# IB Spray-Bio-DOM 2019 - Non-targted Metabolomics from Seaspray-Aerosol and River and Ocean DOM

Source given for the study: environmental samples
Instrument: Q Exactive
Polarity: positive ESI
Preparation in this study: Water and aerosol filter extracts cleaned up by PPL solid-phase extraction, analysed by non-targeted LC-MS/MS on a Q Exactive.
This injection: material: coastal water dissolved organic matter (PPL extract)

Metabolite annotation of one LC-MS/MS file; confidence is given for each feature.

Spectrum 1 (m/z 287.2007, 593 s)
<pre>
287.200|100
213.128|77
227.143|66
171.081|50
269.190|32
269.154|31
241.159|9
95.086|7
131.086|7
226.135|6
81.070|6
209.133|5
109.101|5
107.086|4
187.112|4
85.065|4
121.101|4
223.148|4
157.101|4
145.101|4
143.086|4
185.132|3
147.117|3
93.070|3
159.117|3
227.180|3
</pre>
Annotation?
Ion formula C19H27O2+; adduct and structure open. Estimated probability 1.00.
Fragment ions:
  81.070 C6H9+
  85.065 C5H9O+
  93.070 C7H9+
  95.086 C7H11+
  107.086 C8H11+
  109.101 C8H13+
  121.101 C9H13+
  131.086 C10H11+
  143.086 C11H11+
  145.101 C11H13+
  147.117 C11H15+
  157.101 C12H13+
  159.117 C12H15+
  171.081 C12H11O+
  185.132 C14H17+
  187.112 C13H15O+
  209.133 C16H17+ (C3H10O2 lost)
  213.128 C15H17O+ (C4H10O lost)
  223.148 C17H19+ (C2H8O2 lost)
  227.143 C16H19O+ (C3H8O lost)
  227.180 C17H23+ (C2H4O2 lost)
  241.159 C17H21O+ (C2H6O lost)
  269.190 C19H25O+ (H2O lost)
  287.200 C19H27O2+ precursor

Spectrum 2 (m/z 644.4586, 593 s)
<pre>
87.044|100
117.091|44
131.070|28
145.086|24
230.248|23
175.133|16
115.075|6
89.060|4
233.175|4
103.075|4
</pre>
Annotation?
Ion formula C31H66NO12+; adduct and structure open. Estimated probability 0.95.
Fragment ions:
  87.044 C4H7O2+
  89.060 C4H9O2+
  103.075 C5H11O2+
  115.075 C6H11O2+
  117.091 C6H13O2+
  131.070 C6H11O3+
  145.086 C7H13O3+
  175.133 C9H19O3+
  230.248 C14H32NO+
  233.175 C12H25O4+

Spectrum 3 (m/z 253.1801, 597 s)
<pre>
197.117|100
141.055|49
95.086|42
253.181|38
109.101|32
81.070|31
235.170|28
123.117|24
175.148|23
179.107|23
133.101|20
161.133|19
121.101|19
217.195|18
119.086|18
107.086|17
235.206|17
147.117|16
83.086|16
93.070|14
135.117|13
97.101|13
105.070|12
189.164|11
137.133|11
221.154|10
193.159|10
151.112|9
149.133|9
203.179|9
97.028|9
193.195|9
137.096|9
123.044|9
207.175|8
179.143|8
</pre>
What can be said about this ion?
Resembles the [M+H]+ spectrum of b-Caryophyllene oxide (C=C1CCC2OC2(C)CCC2C1CC2(C)C, m/z 221.1900); the precursor differs by +O2. Formula C15H24O3, [M+H]+. Treat the relationship as a lead only.
Fragment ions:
  81.070 C6H9+
  83.086 C6H11+
  93.070 C7H9+
  95.086 C7H11+
  97.101 C7H13+
  105.070 C8H9+
  107.086 C8H11+
  109.101 C8H13+
  119.086 C9H11+
  121.101 C9H13+
  123.044 C7H7O2+
  123.117 C9H15+
  135.117 C10H15+
  137.096 C9H13O+
  137.133 C10H17+
  141.055 C7H9O3+
  147.117 C11H15+
  149.133 C11H17+
  151.112 C10H15O+
  161.133 C12H17+ (C3H8O3 lost)
  175.148 C13H19+ (C2H6O3 lost)
  179.107 C11H15O2+ (C4H10O lost)
  179.143 C12H19O+ (C3H6O2 lost)
  197.117 C11H17O3+ (C4H8 lost)
  221.154 C14H21O2+ (CH4O lost)
  235.170 C15H23O2+ (H2O lost)
  253.181 C15H25O3+ precursor

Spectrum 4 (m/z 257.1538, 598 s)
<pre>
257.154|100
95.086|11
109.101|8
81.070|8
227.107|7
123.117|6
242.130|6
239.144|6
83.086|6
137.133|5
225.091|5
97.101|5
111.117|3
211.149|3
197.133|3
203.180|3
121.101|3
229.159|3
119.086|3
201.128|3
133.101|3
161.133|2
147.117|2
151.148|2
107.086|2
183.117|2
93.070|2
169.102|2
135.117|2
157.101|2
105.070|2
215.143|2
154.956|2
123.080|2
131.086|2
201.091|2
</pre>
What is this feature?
Ion formula C17H21O2+; adduct and structure open. Estimated probability 0.97.
Fragment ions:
  81.070 C6H9+
  83.086 C6H11+
  93.070 C7H9+
  95.086 C7H11+
  97.101 C7H13+
  105.070 C8H9+
  107.086 C8H11+
  109.101 C8H13+
  111.117 C8H15+
  119.086 C9H11+
  121.101 C9H13+
  123.080 C8H11O+
  123.117 C9H15+
  131.086 C10H11+
  135.117 C10H15+
  137.133 C10H17+
  147.117 C11H15+
  157.101 C12H13+
  161.133 C12H17+ (C5H4O2 lost)
  169.102 C13H13+ (C4H8O2 lost)
  183.117 C14H15+ (C3H6O2 lost)
  197.133 C15H17+ (C2H4O2 lost)
  201.091 C13H13O2+ (C4H8 lost)
  201.128 C14H17O+ (C3H4O lost)
  211.149 C16H19+ (CH2O2 lost)
  215.143 C15H19O+ (C2H2O lost)
  227.107 C15H15O2+ (C2H6 lost)
  229.159 C16H21O+ (CO lost)
  239.144 C17H19O+ (H2O lost)
  242.130 C16H18O2+•
  257.154 C17H21O2+ precursor

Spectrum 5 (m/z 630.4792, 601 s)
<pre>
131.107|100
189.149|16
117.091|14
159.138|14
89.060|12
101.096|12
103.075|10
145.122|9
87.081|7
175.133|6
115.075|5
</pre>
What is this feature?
C31H68NO11+; most likely C31H64O11 as [M+NH4]+. No structure assigned. Likely class: Organooxygen compounds. Estimated probability 0.93.
Fragment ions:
  87.081 C5H11O+
  89.060 C4H9O2+
  101.096 C6H13O+
  103.075 C5H11O2+
  115.075 C6H11O2+
  117.091 C6H13O2+
  131.107 C7H15O2+
  145.122 C8H17O2+
  159.138 C9H19O2+
  175.133 C9H19O3+
  189.149 C10H21O3+

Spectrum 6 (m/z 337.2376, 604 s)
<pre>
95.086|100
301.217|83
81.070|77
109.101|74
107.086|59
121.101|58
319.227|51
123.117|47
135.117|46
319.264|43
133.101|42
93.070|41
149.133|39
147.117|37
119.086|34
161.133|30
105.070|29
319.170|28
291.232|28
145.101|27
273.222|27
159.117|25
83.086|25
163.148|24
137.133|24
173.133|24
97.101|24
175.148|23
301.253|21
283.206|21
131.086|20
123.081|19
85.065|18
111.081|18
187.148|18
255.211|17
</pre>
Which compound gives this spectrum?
Ion formula C20H33O4+; adduct and structure open. Estimated probability 1.00.
Fragment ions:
  81.070 C6H9+
  83.086 C6H11+
  85.065 C5H9O+
  93.070 C7H9+
  95.086 C7H11+
  97.101 C7H13+
  105.070 C8H9+
  107.086 C8H11+
  109.101 C8H13+
  111.081 C7H11O+
  119.086 C9H11+
  121.101 C9H13+
  123.081 C8H11O+
  123.117 C9H15+
  131.086 C10H11+
  135.117 C10H15+
  137.133 C10H17+
  145.101 C11H13+
  147.117 C11H15+
  149.133 C11H17+
  159.117 C12H15+
  161.133 C12H17+
  163.148 C12H19+
  173.133 C13H17+
  175.148 C13H19+
  187.148 C14H19+
  255.211 C19H27+ (CH6O4 lost)
  273.222 C19H29O+ (CH2O2 + H2O lost)
  283.206 C20H27O+ (3 H2O lost)
  291.232 C19H31O2+ (CH2O2 lost)
  301.217 C20H29O2+ (2 H2O lost)
  319.227 C20H31O3+ (H2O lost)

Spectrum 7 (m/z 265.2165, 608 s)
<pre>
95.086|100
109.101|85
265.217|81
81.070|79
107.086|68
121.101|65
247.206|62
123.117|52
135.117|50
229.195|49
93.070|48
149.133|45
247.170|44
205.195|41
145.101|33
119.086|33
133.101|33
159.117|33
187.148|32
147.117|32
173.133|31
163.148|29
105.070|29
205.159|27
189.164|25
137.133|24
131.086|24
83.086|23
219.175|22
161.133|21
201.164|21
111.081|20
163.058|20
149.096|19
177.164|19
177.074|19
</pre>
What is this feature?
Ion formula C17H29O2+; adduct and structure open. Estimated probability 1.00.
Fragment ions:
  81.070 C6H9+
  83.086 C6H11+
  93.070 C7H9+
  95.086 C7H11+
  105.070 C8H9+
  107.086 C8H11+
  109.101 C8H13+
  111.081 C7H11O+
  119.086 C9H11+
  121.101 C9H13+
  123.117 C9H15+
  131.086 C10H11+
  135.117 C10H15+
  137.133 C10H17+
  145.101 C11H13+
  147.117 C11H15+
  149.096 C10H13O+
  149.133 C11H17+
  161.133 C12H17+
  163.148 C12H19+
  177.164 C13H21+ (C4H8O2 lost)
  187.148 C14H19+ (C3H10O2 lost)
  189.164 C14H21+ (C3H8O2 lost)
  201.164 C15H21+ (C2H8O2 lost)
  205.159 C14H21O+ (C3H8O lost)
  205.195 C15H25+ (C2H4O2 lost)
  219.175 C15H23O+ (C2H6O lost)
  229.195 C17H25+ (2 H2O lost)
  247.206 C17H27O+ (H2O lost)
  265.217 C17H29O2+ precursor

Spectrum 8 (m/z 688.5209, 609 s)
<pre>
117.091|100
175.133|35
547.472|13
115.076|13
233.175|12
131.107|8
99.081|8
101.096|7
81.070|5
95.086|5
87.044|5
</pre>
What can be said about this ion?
C34H74NO12+; most likely C34H70O12 as [M+NH4]+. No structure assigned. Estimated probability 0.95.
Fragment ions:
  81.070 C6H9+
  87.044 C4H7O2+
  95.086 C7H11+
  99.081 C6H11O+
  101.096 C6H13O+
  115.076 C6H11O2+
  117.091 C6H13O2+
  131.107 C7H15O2+
  175.133 C9H19O3+
  233.175 C12H25O4+
Ranked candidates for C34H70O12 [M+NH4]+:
  0.09 COCC(C)OCC(C)OCC(C)OCC(C)OCC(C)OCC(C)OCC(C)OCC(C)OCC(C)OCC(C)OCC(C)O (in silico)
  0.04 COC(C)COC(C)COC(C)COC(C)COC(C)COC(C)COC(C)COC(C)COC(C)COC(C)COC(C)CO (in silico)
  0.87 none of these

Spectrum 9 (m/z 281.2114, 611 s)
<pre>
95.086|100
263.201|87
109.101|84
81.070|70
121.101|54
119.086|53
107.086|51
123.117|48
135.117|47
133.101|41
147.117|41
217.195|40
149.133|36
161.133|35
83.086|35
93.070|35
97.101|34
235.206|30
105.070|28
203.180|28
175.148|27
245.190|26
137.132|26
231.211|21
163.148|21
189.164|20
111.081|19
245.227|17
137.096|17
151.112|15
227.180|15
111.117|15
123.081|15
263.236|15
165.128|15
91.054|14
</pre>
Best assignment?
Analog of 1-methyl-4-(6-methylhept-5-en-2-yl)-2,3-dioxabicyclo[2.2.2]oct-5-ene (CC(C)=CCCC(C)C12C=CC(C)(CC1)OO2); mass difference +44.0262, +C2H4O. Likely C17H28O3, observed as [M+H]+. Treat the relationship as a lead only.
Fragment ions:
  81.070 C6H9+
  83.086 C6H11+
  91.054 C7H7+
  93.070 C7H9+
  95.086 C7H11+
  97.101 C7H13+
  105.070 C8H9+
  107.086 C8H11+
  109.101 C8H13+
  111.081 C7H11O+
  119.086 C9H11+
  121.101 C9H13+
  123.081 C8H11O+
  123.117 C9H15+
  135.117 C10H15+
  137.096 C9H13O+
  147.117 C11H15+
  149.133 C11H17+
  151.112 C10H15O+
  161.133 C12H17+
  165.128 C11H17O+
  175.148 C13H19+
  203.180 C15H23+ (C2H6O3 lost)
  235.206 C16H27O+ (CH2O2 lost)
  245.190 C17H25O+ (2 H2O lost)
  263.201 C17H27O2+ (H2O lost)

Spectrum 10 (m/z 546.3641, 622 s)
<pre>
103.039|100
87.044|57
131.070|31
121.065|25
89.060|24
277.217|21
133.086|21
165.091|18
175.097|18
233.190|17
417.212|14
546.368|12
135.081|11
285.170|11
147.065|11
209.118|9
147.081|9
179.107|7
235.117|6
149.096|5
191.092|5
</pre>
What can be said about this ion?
Ion formula C28H52NO9+; adduct and structure open. Likely class: Benzene and substituted derivatives. Estimated probability 1.00.
Fragment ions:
  87.044 C4H7O2+
  89.060 C4H9O2+
  103.039 C4H7O3+
  121.065 C8H9O+
  131.070 C6H11O3+
  135.081 C9H11O+
  147.065 C6H11O4+
  147.081 C10H11O+
  149.096 C10H13O+
  165.091 C10H13O2+
  175.097 C8H15O4+
  179.107 C11H15O2+
  191.092 C8H15O5+
  209.118 C12H17O3+
  233.190 C16H25O+
  277.217 C18H29O2+
  285.170 C15H25O5+
  417.212 C20H33O9+
  546.368 C28H52NO9+ precursor

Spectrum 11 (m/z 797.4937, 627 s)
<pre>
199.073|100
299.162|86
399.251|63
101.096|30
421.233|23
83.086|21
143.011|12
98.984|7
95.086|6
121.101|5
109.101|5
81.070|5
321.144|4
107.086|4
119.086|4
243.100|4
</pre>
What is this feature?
Ion formula C36H79O14P2+; adduct and structure open. Likely class: Organic phosphoric acids and derivatives. Estimated probability 0.93.
Fragment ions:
  81.070 C6H9+
  83.086 C6H11+
  95.086 C7H11+
  98.984 H4O4P+
  101.096 C6H13O+
  107.086 C8H11+
  109.101 C8H13+
  119.086 C9H11+
  121.101 C9H13+
  143.011 C2H8O5P+
  199.073 C6H16O5P+
  243.100 C8H20O6P+
  299.162 C12H28O6P+
  399.251 C18H40O7P+

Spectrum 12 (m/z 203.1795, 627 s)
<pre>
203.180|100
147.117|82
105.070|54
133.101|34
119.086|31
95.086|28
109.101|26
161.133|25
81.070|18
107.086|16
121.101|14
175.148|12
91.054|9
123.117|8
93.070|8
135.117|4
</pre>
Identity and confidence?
Ion formula C15H23+; adduct and structure open. Estimated probability 1.00.
Fragment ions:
  81.070 C6H9+
  91.054 C7H7+
  93.070 C7H9+
  95.086 C7H11+
  105.070 C8H9+ (C7H14 lost)
  107.086 C8H11+ (C7H12 lost)
  109.101 C8H13+ (C7H10 lost)
  119.086 C9H11+ (C6H12 lost)
  121.101 C9H13+ (C6H10 lost)
  123.117 C9H15+ (C6H8 lost)
  135.117 C10H15+ (C5H8 lost)
  147.117 C11H15+ (C4H8 lost)
  161.133 C12H17+ (C3H6 lost)
  175.148 C13H19+ (C2H4 lost)
  203.180 C15H23+ precursor
